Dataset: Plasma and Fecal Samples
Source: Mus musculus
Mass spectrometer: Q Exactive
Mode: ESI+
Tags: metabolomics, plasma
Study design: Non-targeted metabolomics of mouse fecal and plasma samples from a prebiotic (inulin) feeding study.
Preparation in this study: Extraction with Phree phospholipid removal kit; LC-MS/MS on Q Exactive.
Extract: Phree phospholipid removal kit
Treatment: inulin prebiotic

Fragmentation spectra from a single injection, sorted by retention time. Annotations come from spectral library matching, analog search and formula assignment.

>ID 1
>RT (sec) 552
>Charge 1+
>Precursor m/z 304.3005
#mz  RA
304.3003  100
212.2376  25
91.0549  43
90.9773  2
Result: Ion formula C21H38N+; adduct and structure open. Confidence 1.00.

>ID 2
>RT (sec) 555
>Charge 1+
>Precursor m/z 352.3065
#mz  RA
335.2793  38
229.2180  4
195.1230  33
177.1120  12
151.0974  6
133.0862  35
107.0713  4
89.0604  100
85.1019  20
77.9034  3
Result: Likely formula C18H38O5 ([M+NH4]+, ion C18H42NO5+). Confidence 0.99.
Ranked candidates for C18H38O5 [M+NH4]+: 37% 2-[2-[2-(2-decoxyethoxy)ethoxy]ethoxy]ethanol, CCCCCCCCCCOCCOCCOCCOCCO; 5% 2-[2-[2-[2-(8-methylnonoxy)ethoxy]ethoxy]ethoxy]ethanol, CC(C)CCCCCCCOCCOCCOCCOCCO; 58% none of these

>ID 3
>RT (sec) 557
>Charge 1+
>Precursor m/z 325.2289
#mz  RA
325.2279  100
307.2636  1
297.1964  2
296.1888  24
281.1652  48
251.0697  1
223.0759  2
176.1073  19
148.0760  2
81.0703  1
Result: Ion formula C21H29N2O+; adduct and structure open. Confidence 1.00.

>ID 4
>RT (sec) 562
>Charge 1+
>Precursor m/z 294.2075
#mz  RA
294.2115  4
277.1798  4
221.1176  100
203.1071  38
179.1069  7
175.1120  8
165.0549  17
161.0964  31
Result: Ion formula C17H28NO3+; adduct and structure open. Confidence 1.00.

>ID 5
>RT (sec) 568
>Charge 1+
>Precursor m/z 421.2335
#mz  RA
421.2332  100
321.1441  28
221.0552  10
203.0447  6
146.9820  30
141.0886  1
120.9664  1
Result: Likely formula C18H39O7P ([M+Na]+, ion C18H39NaO7P+). Confidence 1.00.
Ranked candidates for C18H39O7P [M+Na]+: 17% Tri(butoxyethyl)phosphate, CCCCOCCOP(=O)(OCCOCCCC)OCCOCCCC; 83% none of these

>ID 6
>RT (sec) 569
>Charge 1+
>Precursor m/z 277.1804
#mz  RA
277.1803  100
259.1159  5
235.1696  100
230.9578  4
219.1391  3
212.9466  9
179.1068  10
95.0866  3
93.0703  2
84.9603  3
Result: Ion formula C17H25O3+; adduct and structure open. Confidence 0.99.

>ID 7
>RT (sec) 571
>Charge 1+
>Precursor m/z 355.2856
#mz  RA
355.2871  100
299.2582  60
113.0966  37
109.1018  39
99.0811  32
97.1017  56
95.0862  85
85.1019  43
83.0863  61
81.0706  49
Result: Ion formula C21H39O4+; adduct and structure open. Confidence 1.00.

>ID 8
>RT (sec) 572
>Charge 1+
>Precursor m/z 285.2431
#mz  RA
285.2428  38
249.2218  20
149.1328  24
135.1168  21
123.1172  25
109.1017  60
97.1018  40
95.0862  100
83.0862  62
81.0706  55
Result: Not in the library, but it fragments like FA 16:1 offset by +30.0106 = +CH2O. So [M+H]+ of C17H32O3. The formula is firmer than the structure.

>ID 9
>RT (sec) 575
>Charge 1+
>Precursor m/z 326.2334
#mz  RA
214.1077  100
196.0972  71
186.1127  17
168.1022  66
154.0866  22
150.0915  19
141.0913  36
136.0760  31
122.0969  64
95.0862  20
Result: Ion formula C18H32NO4+; adduct and structure open. Confidence 1.00.

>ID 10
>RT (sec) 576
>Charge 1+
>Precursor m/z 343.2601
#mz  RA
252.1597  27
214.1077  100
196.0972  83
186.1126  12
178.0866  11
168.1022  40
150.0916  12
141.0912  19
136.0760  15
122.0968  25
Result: Likely formula C18H31NO4 ([M+NH4]+, ion C18H35N2O4+). Confidence 0.98.

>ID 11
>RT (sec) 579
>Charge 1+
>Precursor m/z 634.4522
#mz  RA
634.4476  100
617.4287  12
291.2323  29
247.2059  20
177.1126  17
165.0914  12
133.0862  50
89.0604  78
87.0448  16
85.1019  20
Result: Formula C33H60O10, ion [M+NH4]+. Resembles Nonoxynol-9 (CCCCCCCCCc1ccc(OCCOCCOCCOCCOCCOCCOCCOCCOCCO)cc1) but not peak for peak; possibly an isomer.

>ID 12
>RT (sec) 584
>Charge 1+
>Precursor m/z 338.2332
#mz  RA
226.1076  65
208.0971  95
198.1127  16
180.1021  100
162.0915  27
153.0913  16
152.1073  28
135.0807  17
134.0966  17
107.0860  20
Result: Ion formula C19H32NO4+; adduct and structure open. Confidence 1.00.

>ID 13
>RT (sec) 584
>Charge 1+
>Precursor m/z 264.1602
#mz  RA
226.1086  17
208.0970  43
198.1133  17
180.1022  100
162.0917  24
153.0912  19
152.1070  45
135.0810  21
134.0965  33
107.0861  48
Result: Ion formula C15H22NO3+; adduct and structure open. Confidence 0.99.

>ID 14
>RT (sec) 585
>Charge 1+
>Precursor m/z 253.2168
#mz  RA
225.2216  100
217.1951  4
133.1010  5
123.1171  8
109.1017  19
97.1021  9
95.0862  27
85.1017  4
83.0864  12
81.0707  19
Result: Ion formula C16H29O2+; adduct and structure open. Confidence 1.00.
Ranked candidates for C16H30O3 [M+H-H2O]+: 30% 5-Oxohexadecanoic acid, CCCCCCCCCCCC(=O)CCCC(=O)O; 70% none of these

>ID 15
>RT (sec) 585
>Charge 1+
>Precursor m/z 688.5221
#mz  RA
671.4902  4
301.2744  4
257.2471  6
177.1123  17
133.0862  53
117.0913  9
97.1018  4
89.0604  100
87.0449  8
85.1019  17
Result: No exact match. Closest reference: Polidocanol, CCCCCCCCCCCCOCCOCCOCCOCCOCCOCCOCCOCCOCCO ([M+NH4]+ 600.4681), shifted by +88.0524 (+C4H8O2). So [M+NH4]+ of C34H70O12. The formula is firmer than the structure.

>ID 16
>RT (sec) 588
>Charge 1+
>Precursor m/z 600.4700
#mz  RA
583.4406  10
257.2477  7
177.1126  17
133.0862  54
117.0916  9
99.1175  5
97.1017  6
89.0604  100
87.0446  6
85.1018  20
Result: Likely formula C30H62O10 ([M+NH4]+, ion C30H66NO10+). Confidence 0.96.
Ranked candidates for C30H62O10 [M+NH4]+: 51% CCCCCCCCCCOCC(C)OCC(C)OCCOCCOCCOCCOCCOCCOCCO; 3% Polidocanol, CCCCCCCCCCCCOCCOCCOCCOCCOCCOCCOCCOCCOCCO; 46% none of these

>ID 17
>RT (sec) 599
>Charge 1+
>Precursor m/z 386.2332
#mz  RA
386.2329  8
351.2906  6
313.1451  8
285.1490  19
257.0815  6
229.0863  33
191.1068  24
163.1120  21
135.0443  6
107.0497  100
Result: Likely formula C23H28O4 ([M+NH4]+, ion C23H32NO4+). Confidence 0.91.
Ranked candidates for C23H28O4 [M+NH4]+: 12% CC(C)(C)c1cc(C=O)cc(Cc2cc(C=O)cc(C(C)(C)C)c2O)c1O; 3% CC(C)(C)c1cc(Cc2ccc(OC=O)c(C(C)(C)C)c2)ccc1OC=O (in silico); 85% none of these

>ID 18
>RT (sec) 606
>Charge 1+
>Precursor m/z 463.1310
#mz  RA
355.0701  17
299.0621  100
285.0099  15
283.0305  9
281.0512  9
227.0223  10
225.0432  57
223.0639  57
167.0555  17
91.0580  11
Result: Ion formula C23H22F3N2O3S+; adduct and structure open. Confidence 0.92.

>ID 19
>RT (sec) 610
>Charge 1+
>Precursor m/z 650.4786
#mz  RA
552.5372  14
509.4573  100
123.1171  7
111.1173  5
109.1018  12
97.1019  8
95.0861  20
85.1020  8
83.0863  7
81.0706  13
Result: Lipid: PE 29:0 (C34H68NO8P, [M+H]+).

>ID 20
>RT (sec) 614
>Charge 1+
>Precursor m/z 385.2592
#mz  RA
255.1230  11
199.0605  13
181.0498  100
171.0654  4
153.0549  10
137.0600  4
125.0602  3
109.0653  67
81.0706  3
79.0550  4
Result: Likely formula C21H36O6 ([M+H]+, ion C21H37O6+). Confidence 0.97.
Ranked candidates for C21H36O6 [M+H]+: 22% tributyl cyclohexane-1,2,3-tricarboxylate, CCCCOC(=O)C1CCCC(C(=O)OCCCC)C1C(=O)OCCCC; 15% tributyl cyclohexane-1,2,4-tricarboxylate, CCCCOC(=O)C1CCC(C(=O)OCCCC)C(C(=O)OCCCC)C1; 9% tris(2-methylpropyl) cyclohexane-1,2,3-tricarboxylate, CC(C)COC(=O)C1CCCC(C(=O)OCC(C)C)C1C(=O)OCC(C)C; 6% tributyl cyclohexane-1,3,5-tricarboxylate, CCCCOC(=O)C1CC(C(=O)OCCCC)CC(C(=O)OCCCC)C1; 6% tris(2-methylpropyl) cyclohexane-1,2,4-tricarboxylate, CC(C)COC(=O)C1CCC(C(=O)OCC(C)C)C(C(=O)OCC(C)C)C1; 42% none of these

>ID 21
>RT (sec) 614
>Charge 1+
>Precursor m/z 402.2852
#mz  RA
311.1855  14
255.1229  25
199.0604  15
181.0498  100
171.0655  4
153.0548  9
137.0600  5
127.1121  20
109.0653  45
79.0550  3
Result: Likely formula C21H36O6 ([M+NH4]+, ion C21H40NO6+). Confidence 0.96.
Ranked candidates for C21H36O6 [M+NH4]+: 22% tributyl cyclohexane-1,2,4-tricarboxylate, CCCCOC(=O)C1CCC(C(=O)OCCCC)C(C(=O)OCCCC)C1; 13% tributyl cyclohexane-1,2,3-tricarboxylate, CCCCOC(=O)C1CCCC(C(=O)OCCCC)C1C(=O)OCCCC; 11% tributyl cyclohexane-1,3,5-tricarboxylate, CCCCOC(=O)C1CC(C(=O)OCCCC)CC(C(=O)OCCCC)C1; 9% tris(2-methylpropyl) cyclohexane-1,2,3-tricarboxylate, CC(C)COC(=O)C1CCCC(C(=O)OCC(C)C)C1C(=O)OCC(C)C; 7% tris(2-methylpropyl) cyclohexane-1,3,5-tricarboxylate, CC(C)COC(=O)C1CC(C(=O)OCC(C)C)CC(C(=O)OCC(C)C)C1; 38% none of these

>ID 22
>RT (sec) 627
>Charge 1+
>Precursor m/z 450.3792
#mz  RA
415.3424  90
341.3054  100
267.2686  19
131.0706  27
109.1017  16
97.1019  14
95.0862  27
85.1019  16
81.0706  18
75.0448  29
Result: Likely formula C24H48O6 ([M+NH4]+, ion C24H52NO6+). Confidence 1.00.
Ranked candidates for C24H48O6 [M+NH4]+: 49% 3-(2,3-Dihydroxypropoxy)-2-hydroxypropyl stearate, CCCCCCCCCCCCCCCCCC(=O)OCC(O)COCC(O)CO; 9% CCCCCCCCCCCCCCCCCC(=O)OC(CO)COCC(O)CO; 7% CC(C)CCCCCCCCCCCCCCC(=O)OCC(O)COCC(O)CO; 4% [2-(2,3-dihydroxypropoxy)-3-hydroxypropyl] octadecanoate, CCCCCCCCCCCCCCCCCC(=O)OCC(CO)OCC(O)CO; 31% none of these

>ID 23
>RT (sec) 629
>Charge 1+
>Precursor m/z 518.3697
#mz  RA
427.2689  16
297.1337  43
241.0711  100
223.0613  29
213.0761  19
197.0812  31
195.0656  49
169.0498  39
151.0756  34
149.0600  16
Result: Likely formula C27H48O8 ([M+NH4]+, ion C27H52NO8+). Confidence 0.95.

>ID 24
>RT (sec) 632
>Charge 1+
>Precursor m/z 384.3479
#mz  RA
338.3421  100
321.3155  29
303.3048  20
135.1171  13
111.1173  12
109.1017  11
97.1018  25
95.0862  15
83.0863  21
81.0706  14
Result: Likely formula C23H45NO3 ([M+H]+, ion C23H46NO3+). Confidence 0.98.
Ranked candidates for C23H45NO3 [M+H]+: 14% 23-amino-23-oxotricosanoic acid, NC(=O)CCCCCCCCCCCCCCCCCCCCCC(=O)O; 86% none of these

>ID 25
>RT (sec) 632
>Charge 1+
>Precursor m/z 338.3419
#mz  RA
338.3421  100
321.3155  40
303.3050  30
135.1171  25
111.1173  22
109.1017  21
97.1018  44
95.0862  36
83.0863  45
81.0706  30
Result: Ion formula C22H44NO+; adduct and structure open. Confidence 1.00.

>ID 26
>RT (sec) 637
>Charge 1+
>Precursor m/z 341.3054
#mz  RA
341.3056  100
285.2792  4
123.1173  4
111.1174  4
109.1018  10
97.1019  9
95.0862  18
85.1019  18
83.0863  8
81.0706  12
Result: Ion formula C21H41O3+; adduct and structure open. Confidence 1.00.

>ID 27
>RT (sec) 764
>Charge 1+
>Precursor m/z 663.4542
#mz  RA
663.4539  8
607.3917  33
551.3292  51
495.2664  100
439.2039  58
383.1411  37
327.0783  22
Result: Putatively Tris(2,4-di-tert-butylphenyl)phosphate (C42H63O4P, [M+H]+): CC(C)(C)c1ccc(OP(=O)(Oc2ccc(C(C)(C)C)cc2C(C)(C)C)Oc2ccc(C(C)(C)C)cc2C(C)(C)C)c(C(C)(C)C)c1

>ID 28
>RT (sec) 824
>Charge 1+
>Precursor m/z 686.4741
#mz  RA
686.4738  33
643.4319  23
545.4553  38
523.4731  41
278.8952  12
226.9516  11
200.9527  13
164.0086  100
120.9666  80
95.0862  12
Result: Likely formula C35H70NO8P ([M+Na]+, ion C35H70NNaO8P+). Confidence 0.97.

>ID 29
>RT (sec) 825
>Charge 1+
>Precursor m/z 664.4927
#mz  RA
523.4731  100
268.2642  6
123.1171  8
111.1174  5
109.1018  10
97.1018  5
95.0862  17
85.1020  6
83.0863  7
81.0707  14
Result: [M+H]+ of PE 30:0, C35H70NO8P (rule-based lipid annotation).
